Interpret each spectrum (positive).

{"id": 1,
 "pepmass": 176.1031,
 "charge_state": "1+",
 "peaks": [[159.0765, 84, "C6H11N2O3+ loss of NH3"], [158.0272, 22], [153.0143, 26], [149.0122, 76], [148.0425, 19], [131.0452, 20, "C4H7N2O3+ loss of C2H7N"], [131.0188, 27], [131.0018, 35], [130.0864, 24], [130.0322, 65], [116.0706, 34, "C5H10NO2+ loss of CH4N2O"], [113.0708, 66, "C5H9N2O+ loss of CH5NO2"], [112.0214, 40], [86.0060, 30], [85.0397, 23, "C3H5N2O+ loss of C3H9NO2"], [84.9598, 19], [84.0809, 32, "C5H10N+ loss of CH4N2O3"], [84.0446, 66, "C4H6NO+ loss of C2H8N2O2"], [72.0810, 34, "C4H10N+"], [70.0654, 100, "C4H8N+"], [60.0561, 34], [56.9653, 21]]}
Call: Ion formula C6H14N3O3+; adduct and structure open. tR 20 s.
Possible structures for C6H13N3O3 [M+H]+ (probability): 0.28 Citrulline, NC(=O)NCCCC(N)C(=O)O; 0.06 5-Guanidino-2-hydroxypentanoic acid, N=C(N)NCCCC(O)C(=O)O; 0.66 not listed

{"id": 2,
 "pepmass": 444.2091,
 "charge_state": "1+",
 "peaks": [[444.2074, 6, "C18H30N5O8+ (precursor)"], [312.1549, 20, "C14H22N3O5+"], [232.1290, 6, "C9H18N3O4+"], [213.0870, 31, "C9H13N2O4+"], [196.0602, 14, "C9H10NO4+"], [185.0922, 33, "C8H13N2O3+"], [169.1332, 10, "C9H17N2O+"], [167.0817, 7, "C8H11N2O2+"], [133.0608, 11, "C4H9N2O3+"], [72.0811, 100, "C4H10N+"], [70.0654, 38, "C4H8N+"]]}
Call: C18H30N5O8+; most likely C18H29N5O8 as [M+H]+. No structure assigned. tR 22 s.
Possible structures for C18H29N5O8 [M+H]+ (probability): 0.18 CC(C)C(NC(=O)C1CCCN1C(=O)C(N)CC(=O)O)C(=O)NC(CC(N)=O)C(=O)O (in silico); 0.82 not listed

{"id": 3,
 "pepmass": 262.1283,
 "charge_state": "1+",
 "peaks": [[262.1291, 24, "C11H20NO6+ (precursor)"], [215.1392, 4], [145.0497, 13, "C6H9O4+"], [86.0966, 10, "C5H12N+"], [85.0285, 100, "C4H5O2+"], [84.0810, 6, "C5H10N+"], [60.0813, 15, "C3H10N+"]]}
Call: acylcarnitine; CAR 4:1;O2; C11H19NO6; [M+H]+. tR 22 s.

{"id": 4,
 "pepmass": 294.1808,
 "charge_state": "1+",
 "peaks": [[294.1800, 9, "C15H24N3O3+ (precursor)"], [270.9294, 8], [246.8987, 5], [159.8637, 5], [154.9421, 8], [147.1132, 19, "C6H15N2O2+"], [147.0765, 23, "C5H11N2O3+"], [136.0755, 7, "C8H10NO+"], [130.0859, 8, "C6H12NO2+"], [130.0494, 20, "C5H8NO3+"], [129.1024, 30, "C6H13N2O+"], [120.0809, 63, "C8H10N+"], [101.1080, 5, "C5H13N2+"], [84.0809, 100, "C5H10N+"]]}
Call: C15H24N3O3+; most likely C15H23N3O3 as [M+H]+. No structure assigned. tR 25 s.
Possible structures for C15H23N3O3 [M+H]+ (probability): 0.39 phenylalanyllysine, NCCCCC(NC(=O)C(N)Cc1ccccc1)C(=O)O; 0.25 Lysylphenylalanine, NCCCCC(N)C(=O)NC(Cc1ccccc1)C(=O)O; 0.03 NC(CCCCNC(=O)C(N)Cc1ccccc1)C(=O)O; 0.33 not listed

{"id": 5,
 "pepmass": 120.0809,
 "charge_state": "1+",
 "peaks": [[120.0806, 100, "C8H10N+ (precursor)"], [104.0574, 2], [103.0541, 33, "C8H7+ loss of NH3"], [93.0698, 10, "C7H9+ loss of HCN"], [91.0542, 3, "C7H7+ loss of CH3N"]]}
Call: Ion formula C8H10N+; adduct and structure open. May be an in-source fragment. tR 28 s.

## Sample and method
Organism or sample type: Mus musculus
Mass spectrometer: Q Exactive
Preparation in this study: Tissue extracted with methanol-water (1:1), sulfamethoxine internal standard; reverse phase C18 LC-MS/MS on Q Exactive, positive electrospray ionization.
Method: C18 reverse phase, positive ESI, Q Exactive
Sex: female
Material: uterine cervix
Extract: methanol-water (1:1)
Data set: ABX 3D Mouse Plates 17-21
Keywords: Antibiotics, mouse models
